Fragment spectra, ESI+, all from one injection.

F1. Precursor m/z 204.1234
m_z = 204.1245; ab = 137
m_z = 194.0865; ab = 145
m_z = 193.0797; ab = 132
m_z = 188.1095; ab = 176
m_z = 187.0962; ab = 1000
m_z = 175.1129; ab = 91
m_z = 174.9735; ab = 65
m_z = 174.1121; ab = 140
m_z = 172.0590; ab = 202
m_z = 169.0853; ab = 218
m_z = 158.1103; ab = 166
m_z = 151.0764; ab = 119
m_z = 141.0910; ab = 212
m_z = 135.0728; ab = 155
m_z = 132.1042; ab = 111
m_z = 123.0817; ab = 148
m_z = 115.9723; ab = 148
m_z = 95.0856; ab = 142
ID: The ion is C9H18NO4+. Confidence 0.99. It comes off at 2.5 min.
Peaks:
  95.0856 = C7H11+ (C2H7NO4 lost)
  141.0910 = C8H13O2+ (CH5NO2 lost)
  169.0853 = C9H13O3+ (H2O + NH3 lost)
  174.1121 = C8H16NO3+ (CH2O lost)
  187.0962 = C9H15O4+ (NH3 lost)
  204.1245 = precursor

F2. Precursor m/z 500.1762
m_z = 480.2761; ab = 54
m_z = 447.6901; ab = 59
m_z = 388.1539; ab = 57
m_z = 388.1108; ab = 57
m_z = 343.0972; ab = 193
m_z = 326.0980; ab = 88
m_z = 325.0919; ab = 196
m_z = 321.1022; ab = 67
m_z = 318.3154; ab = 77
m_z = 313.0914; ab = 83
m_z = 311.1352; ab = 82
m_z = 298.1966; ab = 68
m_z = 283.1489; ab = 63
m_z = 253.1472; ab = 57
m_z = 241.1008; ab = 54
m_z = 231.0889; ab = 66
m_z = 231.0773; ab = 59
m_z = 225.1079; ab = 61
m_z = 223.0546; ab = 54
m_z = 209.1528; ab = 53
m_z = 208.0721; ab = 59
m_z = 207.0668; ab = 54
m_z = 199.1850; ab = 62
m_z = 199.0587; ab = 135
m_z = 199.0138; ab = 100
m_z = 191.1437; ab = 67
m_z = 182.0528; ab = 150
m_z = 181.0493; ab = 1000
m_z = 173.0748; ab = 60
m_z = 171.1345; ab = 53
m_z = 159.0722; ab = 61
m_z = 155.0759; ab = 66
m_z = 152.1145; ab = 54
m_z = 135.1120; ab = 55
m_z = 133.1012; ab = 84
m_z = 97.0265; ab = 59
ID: C22H30NO12+; most likely C22H26O12 as [M+NH4]+. No structure assigned. Confidence 0.94. It comes off at 2.9 min.
Peaks:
  133.1012 = C10H13+
  181.0493 = C9H9O4+
  191.1437 = C13H19O+
  209.1528 = C13H21O2+
  241.1008 = C19H13+
  313.0914 = C14H17O8+ (C8H13NO4 lost)
  321.1022 = C9H21O12+ (C13H9N lost)
  325.0919 = C15H17O8+ (C7H13NO4 lost)
Possible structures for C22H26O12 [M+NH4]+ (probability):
  4-Hydroxy-2-methoxyphenol 1-O-(6-O-syringoyl)glucoside, COc1cc(O)ccc1OC1OC(COC(=O)c2cc(OC)c(O)c(OC)c2)C(O)C(O)C1O, p=0.37
  COc1cc(OC2OC(COC(=O)c3cc(OC)c(O)c(OC)c3)C(O)C(O)C2O)ccc1O, p=0.14
  COc1ccc(OC2OC(COC(=O)c3cc(OC)c(O)c(OC)c3)C(O)C(O)C2O)c(O)c1, p=0.11
  other, p=0.38

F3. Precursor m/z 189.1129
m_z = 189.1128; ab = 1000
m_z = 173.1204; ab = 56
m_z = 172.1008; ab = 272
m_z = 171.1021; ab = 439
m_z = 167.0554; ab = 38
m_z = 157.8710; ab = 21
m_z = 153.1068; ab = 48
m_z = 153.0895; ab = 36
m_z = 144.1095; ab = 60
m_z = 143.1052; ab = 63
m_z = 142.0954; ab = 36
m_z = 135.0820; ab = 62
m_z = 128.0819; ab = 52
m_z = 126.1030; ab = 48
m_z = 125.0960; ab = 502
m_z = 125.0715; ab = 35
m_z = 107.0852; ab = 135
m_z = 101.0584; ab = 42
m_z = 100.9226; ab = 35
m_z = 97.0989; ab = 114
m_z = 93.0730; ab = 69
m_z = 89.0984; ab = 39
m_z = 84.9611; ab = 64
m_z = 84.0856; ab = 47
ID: C9H17O4+; most likely C9H16O4 as [M+H]+. No structure assigned. Confidence 0.97. It comes off at 3.2 min.
Peaks:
  107.0852 = C8H11+ (CH6O4 lost)
  125.0960 = C8H13O+ (CH2O2 + H2O lost)
  171.1021 = C9H15O3+ (H2O lost)
  189.1128 = precursor

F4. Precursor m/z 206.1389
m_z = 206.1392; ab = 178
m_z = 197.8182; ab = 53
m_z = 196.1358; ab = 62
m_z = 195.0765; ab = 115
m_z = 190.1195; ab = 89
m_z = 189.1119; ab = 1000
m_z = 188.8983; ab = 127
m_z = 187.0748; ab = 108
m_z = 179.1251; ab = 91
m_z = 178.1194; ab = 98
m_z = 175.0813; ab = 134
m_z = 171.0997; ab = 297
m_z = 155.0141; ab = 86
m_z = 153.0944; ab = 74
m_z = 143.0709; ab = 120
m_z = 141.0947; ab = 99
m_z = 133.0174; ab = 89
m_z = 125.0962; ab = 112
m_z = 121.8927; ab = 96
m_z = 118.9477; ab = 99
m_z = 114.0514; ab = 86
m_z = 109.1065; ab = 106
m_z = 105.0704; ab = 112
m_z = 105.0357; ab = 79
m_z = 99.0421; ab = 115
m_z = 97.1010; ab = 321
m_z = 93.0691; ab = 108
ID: The ion is C9H20NO4+. Confidence 0.99. It comes off at 3.2 min.
Peaks:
  93.0691 = C7H9+ (C2H11NO4 lost)
  97.1010 = C7H13+ (C2H7NO4 lost)
  105.0704 = C8H9+ (CH11NO4 lost)
  125.0962 = C8H13O+ (CH7NO3 lost)
  143.0709 = C7H11O3+ (C2H9NO lost)
  189.1119 = C9H17O4+ (NH3 lost)
  206.1392 = precursor

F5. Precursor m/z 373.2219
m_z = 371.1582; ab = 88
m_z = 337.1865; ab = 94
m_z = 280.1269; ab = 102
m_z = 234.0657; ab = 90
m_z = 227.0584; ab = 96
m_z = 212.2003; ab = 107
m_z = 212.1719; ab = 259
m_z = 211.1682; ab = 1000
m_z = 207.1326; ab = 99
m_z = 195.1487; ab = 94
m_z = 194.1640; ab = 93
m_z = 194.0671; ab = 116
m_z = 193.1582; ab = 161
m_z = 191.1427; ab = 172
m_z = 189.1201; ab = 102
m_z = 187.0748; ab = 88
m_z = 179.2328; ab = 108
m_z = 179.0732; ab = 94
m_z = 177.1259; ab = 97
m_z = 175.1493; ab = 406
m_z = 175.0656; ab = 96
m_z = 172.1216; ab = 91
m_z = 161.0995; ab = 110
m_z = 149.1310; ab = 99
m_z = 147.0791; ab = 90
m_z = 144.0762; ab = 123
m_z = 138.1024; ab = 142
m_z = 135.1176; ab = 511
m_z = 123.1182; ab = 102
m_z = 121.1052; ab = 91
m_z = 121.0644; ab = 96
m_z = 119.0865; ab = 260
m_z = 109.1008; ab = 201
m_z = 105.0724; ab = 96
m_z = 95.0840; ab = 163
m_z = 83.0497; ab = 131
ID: The ion is C19H33O7+. Confidence 0.97. It comes off at 3.2 min.
Peaks:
  83.0497 = C5H7O+
  109.1008 = C8H13+
  121.0644 = C8H9O+
  135.1176 = C10H15+
  187.0748 = C12H11O2+ (C7H22O5 lost)
  191.1427 = C13H19O+ (C6H14O6 lost)
  193.1582 = C13H21O+ (C6H12O6 lost)
  211.1682 = C13H23O2+ (C6H10O5 lost)

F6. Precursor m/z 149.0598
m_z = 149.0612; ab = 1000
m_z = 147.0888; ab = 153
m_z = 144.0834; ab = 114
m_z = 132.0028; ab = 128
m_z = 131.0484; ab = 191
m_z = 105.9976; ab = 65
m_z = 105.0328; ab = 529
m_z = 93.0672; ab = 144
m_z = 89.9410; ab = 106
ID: The ion is C9H9O2+. May be an in-source fragment. Confidence 1.00. It comes off at 3.3 min.
Peaks:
  105.0328 = C7H5O+ (C2H4O lost)
  131.0484 = C9H7O+ (H2O lost)
  149.0612 = precursor

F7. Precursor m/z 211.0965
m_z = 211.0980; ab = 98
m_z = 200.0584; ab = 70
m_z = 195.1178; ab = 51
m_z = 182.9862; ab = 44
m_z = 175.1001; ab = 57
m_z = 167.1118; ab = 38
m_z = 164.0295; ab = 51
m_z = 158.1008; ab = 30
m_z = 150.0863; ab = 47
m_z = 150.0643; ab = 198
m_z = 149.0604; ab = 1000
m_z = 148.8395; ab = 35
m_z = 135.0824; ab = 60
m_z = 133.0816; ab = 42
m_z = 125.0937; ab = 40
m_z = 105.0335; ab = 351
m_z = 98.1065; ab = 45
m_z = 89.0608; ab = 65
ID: The ion is C11H15O4+. Another ion of the same compound would help confirm this. Confidence 0.97. It comes off at 3.3 min.
Peaks:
  105.0335 = C7H5O+ (C4H10O3 lost)
  149.0604 = C9H9O2+ (C2H6O2 lost)
  211.0980 = precursor

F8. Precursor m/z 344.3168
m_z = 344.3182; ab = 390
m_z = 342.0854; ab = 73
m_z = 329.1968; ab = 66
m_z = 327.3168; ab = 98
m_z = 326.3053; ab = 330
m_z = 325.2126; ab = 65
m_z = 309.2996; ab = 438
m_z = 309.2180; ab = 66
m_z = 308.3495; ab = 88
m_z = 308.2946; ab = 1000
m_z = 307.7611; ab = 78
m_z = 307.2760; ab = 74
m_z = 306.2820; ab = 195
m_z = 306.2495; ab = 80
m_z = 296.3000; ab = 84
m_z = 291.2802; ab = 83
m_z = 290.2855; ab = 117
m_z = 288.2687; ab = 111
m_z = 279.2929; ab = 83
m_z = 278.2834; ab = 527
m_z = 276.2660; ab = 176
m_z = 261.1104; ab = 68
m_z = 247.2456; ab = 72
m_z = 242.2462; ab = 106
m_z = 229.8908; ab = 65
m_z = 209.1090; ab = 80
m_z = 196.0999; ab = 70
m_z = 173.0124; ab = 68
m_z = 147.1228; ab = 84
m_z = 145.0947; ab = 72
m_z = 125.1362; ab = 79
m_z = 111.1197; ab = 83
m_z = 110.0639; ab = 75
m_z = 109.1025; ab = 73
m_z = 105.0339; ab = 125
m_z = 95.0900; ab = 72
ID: The ion is C20H42NO3+. Confidence 0.98. It comes off at 5.6 min.
Peaks:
  278.2834 = C19H36N+ (CH6O3 lost)
  308.2946 = C20H38NO+ (2 H2O lost)
  326.3053 = C20H40NO2+ (H2O lost)
  344.3182 = precursor

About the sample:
Source: Homo sapiens
Acquired on: maXis
Study design: Skin swabs from a single volunteer were collected at psoriasis lesions and at nearby healthy skin to compare skin metabolites. The design is a pilot observational comparison of lesional versus healthy skin, with blanks and empty swabs.
Material: skin swab
Method: C18 reverse phase, ESI positive, maXis
Clinical group: healthy
Extract: ethanol-water (1:1)
Title: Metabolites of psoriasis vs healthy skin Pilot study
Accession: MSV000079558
